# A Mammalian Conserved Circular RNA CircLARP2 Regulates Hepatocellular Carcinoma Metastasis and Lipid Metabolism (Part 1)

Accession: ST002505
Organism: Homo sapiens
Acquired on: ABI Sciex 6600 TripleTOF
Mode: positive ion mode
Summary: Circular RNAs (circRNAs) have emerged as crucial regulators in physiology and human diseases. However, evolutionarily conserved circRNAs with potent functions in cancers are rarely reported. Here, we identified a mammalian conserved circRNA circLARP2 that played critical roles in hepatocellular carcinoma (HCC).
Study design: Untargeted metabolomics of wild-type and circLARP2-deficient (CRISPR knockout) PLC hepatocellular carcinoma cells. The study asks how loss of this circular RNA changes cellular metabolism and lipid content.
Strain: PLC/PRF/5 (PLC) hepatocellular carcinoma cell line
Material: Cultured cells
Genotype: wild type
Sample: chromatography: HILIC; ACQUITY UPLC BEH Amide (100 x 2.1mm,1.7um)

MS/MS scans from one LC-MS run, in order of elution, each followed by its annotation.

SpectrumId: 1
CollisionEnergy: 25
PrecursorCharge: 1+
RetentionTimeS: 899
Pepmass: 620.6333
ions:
- [81.0703, 17, "C6H9+"]
- [95.0858, 21, "C7H11+"]
- [252.2681, 279, "C17H34N+"]
- [266.2836, 31, "C18H36N+"]
- [270.2785, 104, "C17H36NO+"]
- [284.2944, 52, "C18H38NO+"]
- [354.3725, 74, "C23H48NO+"]
- [368.3885, 25, "C24H50NO+"]
- [602.6219, 190]
- [620.6335, 999, "C41H82NO2+ precursor"]
Annotation: Ion C41H82NO2+, likely [M+H-H2O]+ of C41H83NO3; structure open. Confidence 0.99.

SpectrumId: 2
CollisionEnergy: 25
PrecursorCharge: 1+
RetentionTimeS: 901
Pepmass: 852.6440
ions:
- [120.9661, 415]
- [146.9815, 53, "C2H5NaO4P+"]
- [164.0079, 999, "C2H8NNaO4P+"]
- [184.0730, 181]
- [669.6254, 53]
- [689.6430, 422]
- [711.6249, 693, "C45H84NaO4+"]
- [793.6133, 119, "C47H86O7P+ (loss of H6NNaO)"]
- [809.6015, 374, "C45H87NaO8P+ (loss of C2H5N)"]
- [852.6447, 682, "C47H92NNaO8P+ precursor"]
Annotation: The ion is C47H92NNaO8P+. Confidence 0.93.

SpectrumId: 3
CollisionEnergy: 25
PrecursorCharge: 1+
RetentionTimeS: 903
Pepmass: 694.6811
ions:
- [252.2680, 89, "C17H34N+"]
- [264.2681, 999, "C18H34N+"]
- [282.2786, 152, "C18H36NO+"]
- [438.3658, 33]
- [614.6235, 90, "C42H80NO+ (loss of CH8N2O2)"]
- [632.6328, 405, "C42H82NO2+ (loss of CH6N2O)"]
Annotation: Level 4: C43H87N3O3 | [M+H]+.

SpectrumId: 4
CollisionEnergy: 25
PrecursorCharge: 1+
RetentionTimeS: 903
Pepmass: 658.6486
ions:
- [252.2682, 101, "C17H34N+"]
- [264.2680, 999, "C18H34N+"]
- [280.2989, 33]
- [282.2787, 151, "C18H36NO+"]
- [292.2991, 326]
- [310.3098, 48, "C20H40NO+"]
- [640.6373, 60]
- [658.6505, 168, "C44H84NO2+ precursor"]
Annotation: The ion is C44H84NO2+. Confidence 1.00.

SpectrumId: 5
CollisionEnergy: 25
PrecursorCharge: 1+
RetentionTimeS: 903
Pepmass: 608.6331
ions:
- [97.1015, 39]
- [268.2992, 999, "C18H38N+"]
- [286.3096, 199]
- [340.3568, 282, "C22H46NO+"]
- [496.2691, 82]
- [552.3318, 37]
- [590.6221, 589, "C40H80NO+ (loss of H2O)"]
- [608.6346, 261, "C40H82NO2+ precursor"]
Annotation: Ion C40H82NO2+, likely [M+H]+ of C40H81NO2; structure open. Likely class: Fatty Acyls. Confidence 0.99.
Structure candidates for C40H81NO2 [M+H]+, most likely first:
  N-[(2S,3R)-3-hydroxyoctadecan-2-yl]docosanamide, CCCCCCCCCCCCCCCCCCCCCC(=O)NC(C)C(O)CCCCCCCCCCCCCCC, p=0.30
  CCCCCCCCCCCCCCCCCCCCCC(=O)NC(CO)CCCCCCCCCCCCCCCC (in silico), p=0.05
  not listed, p=0.65

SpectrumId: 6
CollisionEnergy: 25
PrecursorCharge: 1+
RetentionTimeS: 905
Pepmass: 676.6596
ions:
- [252.2679, 84, "C17H34N+"]
- [264.2681, 999, "C18H34N+"]
- [282.2786, 149, "C18H36NO+"]
- [292.2991, 276]
- [310.3091, 47]
- [640.6350, 61]
- [658.6476, 165]
Annotation: Cer 18:1;O2/26:1, C44H85NO3, [M+H]+; ceramide by its class-specific fragments. Double-bond positions are not determined.

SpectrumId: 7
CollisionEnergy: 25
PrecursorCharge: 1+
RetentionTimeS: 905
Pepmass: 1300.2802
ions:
- [252.2681, 86, "C17H34N+"]
- [264.2680, 999, "C18H34N+"]
- [282.2786, 139, "C18H36NO+"]
- [614.6223, 101]
- [632.6325, 470]
Annotation: The ion is C84H167N2O6+. Likely class: Sphingolipids. Confidence 0.96.

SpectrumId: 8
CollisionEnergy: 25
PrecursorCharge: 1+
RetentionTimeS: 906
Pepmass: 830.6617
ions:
- [81.0703, 42, "C6H9+"]
- [83.0858, 35]
- [95.0859, 56, "C7H11+"]
- [97.1014, 37]
- [109.1011, 36]
- [184.0730, 250, "C5H15NO4P+"]
- [265.2530, 37]
- [689.6429, 999, "C45H85O4+"]
Annotation: The ion is C47H93NO8P+. Confidence 0.99.
